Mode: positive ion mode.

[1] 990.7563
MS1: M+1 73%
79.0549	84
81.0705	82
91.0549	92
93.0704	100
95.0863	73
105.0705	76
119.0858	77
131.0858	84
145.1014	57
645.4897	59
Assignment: Assigned ions: 93.0704 C7H9+, 91.0549 C7H7+, 79.0549 C6H7+. Composition C65H100NO6+; not identified further. Class: Glycerolipids. Confidence 0.99. RT 13.2 min.

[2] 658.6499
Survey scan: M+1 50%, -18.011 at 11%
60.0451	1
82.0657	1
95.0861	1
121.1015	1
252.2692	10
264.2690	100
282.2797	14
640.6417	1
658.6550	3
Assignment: Fragment formulas: 282.2797 C18H36NO+, 264.2690 C18H34N+, 252.2692 C17H34N+. Level 3: Cer 18:1;O2/26:1 | C44H85NO3 | [M+H-H2O]+. RT 13.2 min.

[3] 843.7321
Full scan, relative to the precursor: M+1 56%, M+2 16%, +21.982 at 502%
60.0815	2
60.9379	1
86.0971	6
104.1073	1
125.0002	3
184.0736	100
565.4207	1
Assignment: Main product ions: 184.0736 C5H15NO4P+, 86.0971 C5H12N+. Level 3: SM 44:1;O2 | C49H99N2O6P | [M+H]+. Only the total of carbons and double bonds is known. RT 13.2 min.

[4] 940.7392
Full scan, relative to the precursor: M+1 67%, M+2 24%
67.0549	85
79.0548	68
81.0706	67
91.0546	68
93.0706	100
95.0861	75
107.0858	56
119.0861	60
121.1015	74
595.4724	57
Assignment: Fragments: 93.0706 C7H9+, 67.0549 C5H7+. Lipid: TG 58:12 (C61H94O6, [M+NH4]+). RT 13.2 min.

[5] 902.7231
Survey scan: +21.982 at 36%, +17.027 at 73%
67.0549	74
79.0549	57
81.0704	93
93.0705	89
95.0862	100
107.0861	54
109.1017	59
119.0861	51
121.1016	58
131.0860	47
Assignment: Main product ions: 95.0862 C7H11+, 93.0705 C7H9+, 81.0704 C6H9+, 67.0549 C5H7+. triacylglycerol; TG 55:10; C58H92O6; [M+NH4]+. RT 13.2 min.

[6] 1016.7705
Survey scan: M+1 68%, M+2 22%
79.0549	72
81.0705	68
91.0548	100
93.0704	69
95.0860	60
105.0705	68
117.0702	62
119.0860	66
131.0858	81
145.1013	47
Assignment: Main product ions: 131.0858 C10H11+, 105.0705 C8H9+, 93.0704 C7H9+, 91.0548 C7H7+, 81.0705 C6H9+, 79.0549 C6H7+. Ion C67H102NO6+, likely [M+NH4]+ of C67H98O6; structure open. Class: Glycerolipids. Confidence 0.97. RT 13.3 min.

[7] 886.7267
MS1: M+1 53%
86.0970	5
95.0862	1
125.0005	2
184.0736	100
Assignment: Main product ions: 184.0736 C5H15NO4P+, 86.0970 C5H12N+. [M+H]+ of PC 43:1, C51H100NO8P. Confidence 0.93. RT 13.3 min.

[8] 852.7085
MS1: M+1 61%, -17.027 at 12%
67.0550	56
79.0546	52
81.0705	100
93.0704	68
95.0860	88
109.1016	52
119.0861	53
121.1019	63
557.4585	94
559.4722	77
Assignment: Peaks explained: 557.4585 C36H61O4+, 81.0705 C6H9+. [M+NH4]+ of TG 51:7, C54H90O6 (rule-based lipid annotation). RT 13.3 min.

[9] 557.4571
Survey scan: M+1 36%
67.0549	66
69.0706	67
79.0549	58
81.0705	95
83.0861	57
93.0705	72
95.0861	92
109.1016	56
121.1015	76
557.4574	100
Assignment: Assigned ions: 121.1015 C9H13+, 95.0861 C7H11+, 93.0705 C7H9+, 81.0705 C6H9+. Composition C36H61O4+; not identified further. Class: Fatty Acyls. Confidence 1.00. RT 13.3 min.

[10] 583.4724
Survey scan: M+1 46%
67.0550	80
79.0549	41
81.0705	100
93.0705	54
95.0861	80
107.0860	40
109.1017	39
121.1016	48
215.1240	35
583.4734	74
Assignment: Fragments: 95.0861 C7H11+, 81.0705 C6H9+. Composition C38H63O4+; not identified further. Class: Glycerolipids. Confidence 0.99. RT 13.3 min.

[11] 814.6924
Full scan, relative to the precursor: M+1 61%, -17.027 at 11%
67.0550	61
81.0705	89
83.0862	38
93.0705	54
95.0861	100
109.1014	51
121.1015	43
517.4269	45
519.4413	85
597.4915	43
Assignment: [M+NH4]+ of TG 48:5, C51H88O6 (rule-based lipid annotation). RT 13.4 min.

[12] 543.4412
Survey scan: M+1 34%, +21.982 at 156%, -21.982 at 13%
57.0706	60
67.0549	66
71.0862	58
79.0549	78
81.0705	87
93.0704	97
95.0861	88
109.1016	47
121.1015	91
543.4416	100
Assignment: Fragment formulas: 121.1015 C9H13+, 95.0861 C7H11+, 93.0704 C7H9+. Composition C35H59O4+; not identified further. Class: Glycerolipids. Confidence 0.99. RT 13.4 min.

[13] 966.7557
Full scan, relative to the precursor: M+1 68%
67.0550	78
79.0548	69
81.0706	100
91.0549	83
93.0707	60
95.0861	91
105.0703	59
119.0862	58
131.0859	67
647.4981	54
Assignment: Fragments: 95.0861 C7H11+, 91.0549 C7H7+, 81.0706 C6H9+, 67.0550 C5H7+. Ion C63H100NO6+, likely [M+NH4]+ of C63H96O6; structure open. Class: Glycerolipids. Confidence 0.99. RT 13.4 min.

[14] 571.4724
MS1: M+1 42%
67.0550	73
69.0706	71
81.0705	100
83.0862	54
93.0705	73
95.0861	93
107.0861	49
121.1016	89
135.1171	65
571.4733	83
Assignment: Peaks explained: 121.1016 C9H13+, 95.0861 C7H11+, 93.0705 C7H9+, 81.0705 C6H9+, 69.0706 C5H9+, 67.0550 C5H7+. Composition C37H63O4+; not identified further. Confidence 0.97. RT 13.5 min.

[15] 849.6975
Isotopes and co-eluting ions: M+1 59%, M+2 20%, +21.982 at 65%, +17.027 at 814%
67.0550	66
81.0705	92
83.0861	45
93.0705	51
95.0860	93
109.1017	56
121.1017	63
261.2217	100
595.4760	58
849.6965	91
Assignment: Assigned ions: 261.2217 C18H29O+, 95.0860 C7H11+, 81.0705 C6H9+. Ion C55H93O6+, likely [M+H]+ of C55H92O6; structure open. Class: Glycerolipids. Confidence 0.97. RT 13.5 min.

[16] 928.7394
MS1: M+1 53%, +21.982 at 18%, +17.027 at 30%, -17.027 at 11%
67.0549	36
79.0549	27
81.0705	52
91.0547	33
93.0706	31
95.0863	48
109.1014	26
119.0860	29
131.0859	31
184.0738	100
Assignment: Assigned ions: 95.0863 C7H11+, 81.0705 C6H9+, 67.0549 C5H7+. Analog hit: TG 58:12 | [M+NH4]+ | delta -12.0000 | -C. Ion C60H98NO6+, neutral C60H94O6. The formula is firmer than the structure. RT 13.5 min.

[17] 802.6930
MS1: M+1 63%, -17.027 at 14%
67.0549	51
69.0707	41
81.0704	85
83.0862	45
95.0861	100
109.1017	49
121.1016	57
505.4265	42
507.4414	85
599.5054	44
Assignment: Main product ions: 507.4414 C32H59O4+, 95.0861 C7H11+. Level 3: TG 47:4 | C50H88O6 | [M+NH4]+. Only the total of carbons and double bonds is known. RT 13.5 min.

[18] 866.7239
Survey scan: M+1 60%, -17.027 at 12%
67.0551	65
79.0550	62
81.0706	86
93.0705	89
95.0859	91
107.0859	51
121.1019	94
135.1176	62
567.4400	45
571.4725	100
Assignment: Lipid: TG 52:7 (C55H92O6, [M+NH4]+). RT 13.6 min.

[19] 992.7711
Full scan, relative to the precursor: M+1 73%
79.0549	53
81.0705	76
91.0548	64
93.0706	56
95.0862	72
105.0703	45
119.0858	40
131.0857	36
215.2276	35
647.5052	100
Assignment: Main product ions: 647.5052 C43H67O4+, 95.0862 C7H11+, 91.0548 C7H7+, 81.0705 C6H9+. Ion C65H102NO6+, likely [M+NH4]+ of C65H98O6; structure open. Class: Glycerolipids. Confidence 0.99. RT 13.6 min.

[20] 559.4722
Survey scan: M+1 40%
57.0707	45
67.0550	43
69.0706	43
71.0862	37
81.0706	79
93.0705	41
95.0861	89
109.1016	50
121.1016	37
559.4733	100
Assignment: Tentative composition C36H63O4+. Confidence 0.82. RT 13.6 min.

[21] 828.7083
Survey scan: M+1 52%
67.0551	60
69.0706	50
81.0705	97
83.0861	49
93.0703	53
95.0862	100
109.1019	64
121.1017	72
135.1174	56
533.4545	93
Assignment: Fragments: 121.1017 C9H13+, 109.1019 C8H13+, 95.0862 C7H11+, 81.0705 C6H9+. Level 3: TG 49:5 | C52H90O6 | [M+NH4]+. RT 13.6 min.

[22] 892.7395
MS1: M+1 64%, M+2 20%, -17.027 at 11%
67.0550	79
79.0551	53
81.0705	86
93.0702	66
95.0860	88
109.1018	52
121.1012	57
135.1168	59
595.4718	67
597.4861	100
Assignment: Main product ions: 95.0860 C7H11+, 93.0702 C7H9+, 81.0705 C6H9+, 67.0550 C5H7+. triacylglycerol; TG 54:8; C57H94O6; [M+NH4]+. Sum composition; the individual chains are not resolved. RT 13.6 min.

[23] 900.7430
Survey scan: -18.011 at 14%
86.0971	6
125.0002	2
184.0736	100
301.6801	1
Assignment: Peaks explained: 184.0736 C5H15NO4P+, 86.0971 C5H12N+. Ion C52H103NO8P+, likely [M+H]+ of C52H102NO8P; structure open. Class: Glycerophospholipids. Confidence 1.00. RT 13.6 min.

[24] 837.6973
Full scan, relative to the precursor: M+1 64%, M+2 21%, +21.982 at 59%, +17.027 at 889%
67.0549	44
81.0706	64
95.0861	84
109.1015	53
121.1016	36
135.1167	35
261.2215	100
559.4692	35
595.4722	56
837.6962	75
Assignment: Assigned ions: 261.2215 C18H29O+, 121.1016 C9H13+, 109.1015 C8H13+, 95.0861 C7H11+, 81.0706 C6H9+, 67.0549 C5H7+. Tentative composition C54H93O6+. RT 13.6 min.

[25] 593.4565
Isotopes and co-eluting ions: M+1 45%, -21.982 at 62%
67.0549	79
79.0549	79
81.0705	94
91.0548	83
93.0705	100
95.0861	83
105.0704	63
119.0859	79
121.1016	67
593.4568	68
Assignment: Fragment formulas: 95.0861 C7H11+, 93.0705 C7H9+, 91.0548 C7H7+, 81.0705 C6H9+. Composition C39H61O4+; not identified further. Confidence 0.91. RT 13.6 min.

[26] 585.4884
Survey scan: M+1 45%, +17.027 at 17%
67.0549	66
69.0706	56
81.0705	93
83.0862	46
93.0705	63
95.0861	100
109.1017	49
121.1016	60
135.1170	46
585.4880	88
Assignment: Fragments: 95.0861 C7H11+, 93.0705 C7H9+, 81.0705 C6H9+, 67.0549 C5H7+. Composition C38H65O4+; not identified further. Class: Glycerolipids. Confidence 0.98. RT 13.6 min.

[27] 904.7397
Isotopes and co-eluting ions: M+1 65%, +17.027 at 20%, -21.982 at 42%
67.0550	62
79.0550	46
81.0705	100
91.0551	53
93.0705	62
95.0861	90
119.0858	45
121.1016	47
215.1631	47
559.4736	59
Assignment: Main product ions: 95.0861 C7H11+, 93.0705 C7H9+, 81.0705 C6H9+, 67.0550 C5H7+. Ion C58H98NO6+, likely [M+NH4]+ of C58H94O6; structure open. Class: Glycerolipids. Confidence 0.97. RT 13.7 min.

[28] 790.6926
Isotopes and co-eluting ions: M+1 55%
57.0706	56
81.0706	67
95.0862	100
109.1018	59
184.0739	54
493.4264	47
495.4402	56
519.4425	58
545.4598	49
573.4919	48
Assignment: Main product ions: 519.4425 C33H59O4+, 109.1018 C8H13+, 95.0862 C7H11+, 81.0706 C6H9+. triacylglycerol; TG 46:3; C49H88O6; [M+NH4]+. Only the total of carbons and double bonds is known. RT 13.7 min.

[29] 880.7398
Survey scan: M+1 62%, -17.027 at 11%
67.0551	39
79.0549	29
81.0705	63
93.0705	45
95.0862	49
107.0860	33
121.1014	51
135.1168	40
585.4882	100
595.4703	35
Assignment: Fragment formulas: 585.4882 C38H65O4+, 81.0705 C6H9+. Lipid: TG 53:7 (C56H94O6, [M+NH4]+). Sum composition; the individual chains are not resolved. RT 13.7 min.

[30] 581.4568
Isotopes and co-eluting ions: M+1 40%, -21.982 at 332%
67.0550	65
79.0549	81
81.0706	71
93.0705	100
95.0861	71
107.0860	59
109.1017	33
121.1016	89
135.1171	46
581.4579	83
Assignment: Fragments: 121.1016 C9H13+, 93.0705 C7H9+, 81.0706 C6H9+, 79.0549 C6H7+. Composition C38H61O4+; not identified further. Class: Glycerolipids. Confidence 0.94. RT 13.7 min.

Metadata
Organism or sample type: Danio rerio
Instrument: Thermo Q Exactive HF-X Orbitrap
This injection: genotype: tango2 mutant; material: muscle; time: 4 weeks; method: reversed phase C18, positive/negative switching, lipidomics; chromatography: Reversed phase; ACQUITY UPLC BEH C18 (100 x 2.1mm,1.7um)
Project: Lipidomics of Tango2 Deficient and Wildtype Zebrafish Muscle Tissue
